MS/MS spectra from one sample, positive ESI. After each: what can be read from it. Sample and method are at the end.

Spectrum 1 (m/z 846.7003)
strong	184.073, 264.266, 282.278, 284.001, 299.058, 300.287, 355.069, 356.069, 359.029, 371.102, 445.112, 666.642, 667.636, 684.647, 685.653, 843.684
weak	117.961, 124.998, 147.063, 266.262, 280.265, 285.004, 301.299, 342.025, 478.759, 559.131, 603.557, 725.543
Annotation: Lipid: PC 40:0 (C48H96NO8P, [M+H]+). Retention time: 756 s.
Peak formulas, by exact mass: 666.642 C42H84NO4+; 300.287 C18H38NO2+; 282.278 C18H36NO+; 280.265 C18H34NO+; 264.266 C18H34N+; 147.063 C6H11O4+; 124.998 C2H6O4P+

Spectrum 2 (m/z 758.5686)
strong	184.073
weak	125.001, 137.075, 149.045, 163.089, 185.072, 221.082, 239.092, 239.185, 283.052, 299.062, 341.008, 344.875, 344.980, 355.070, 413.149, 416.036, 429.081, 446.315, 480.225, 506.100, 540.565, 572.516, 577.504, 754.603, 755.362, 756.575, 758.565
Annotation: Level 3: PC 34:2 | C42H80NO8P | [M+H]+. Retention time: 778 s.
Peak formulas, by exact mass: 758.565 C42H81NO8P+ (precursor); 239.092 C12H15O5+; 149.045 C5H9O5+

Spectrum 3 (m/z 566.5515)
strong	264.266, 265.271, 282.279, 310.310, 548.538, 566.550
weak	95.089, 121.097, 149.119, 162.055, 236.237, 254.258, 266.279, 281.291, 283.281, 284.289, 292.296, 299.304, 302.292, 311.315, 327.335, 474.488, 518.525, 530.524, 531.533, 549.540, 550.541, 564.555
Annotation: Lipid: Cer 18:1;O2/18:0 (C36H71NO3, [M+H]+). Retention time: 847 s.
Peak formulas, by exact mass: 566.550 C36H72NO3+ (precursor); 548.538 C36H70NO2+; 530.524 C36H68NO+; 518.525 C35H68NO+; 310.310 C20H40NO+; 292.296 C20H38N+; 282.279 C18H36NO+; 264.266 C18H34N+; 236.237 C16H30N+

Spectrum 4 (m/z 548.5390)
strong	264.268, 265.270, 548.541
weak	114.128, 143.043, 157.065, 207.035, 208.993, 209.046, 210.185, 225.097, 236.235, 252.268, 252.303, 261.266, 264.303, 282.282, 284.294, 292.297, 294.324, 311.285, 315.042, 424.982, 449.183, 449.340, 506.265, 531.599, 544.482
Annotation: Cer 18:1;O2/18:0, C36H71NO3, [M+H-H2O]+; ceramide by its class-specific fragments. Retention time: 852 s.
Peak formulas, by exact mass: 548.541 C36H70NO2+ (precursor); 292.297 C20H38N+; 284.294 C18H38NO+; 282.282 C18H36NO+; 264.268 C18H34N+; 252.268 C17H34N+; 236.235 C16H30N+; 210.185 C13H24NO+; 114.128 C7H16N+

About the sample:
Source given for the study: mixed oral bacterial isolates
Instrument: maXis
Medium: SHI medium with sucrose
Material: biofilm extract
Study: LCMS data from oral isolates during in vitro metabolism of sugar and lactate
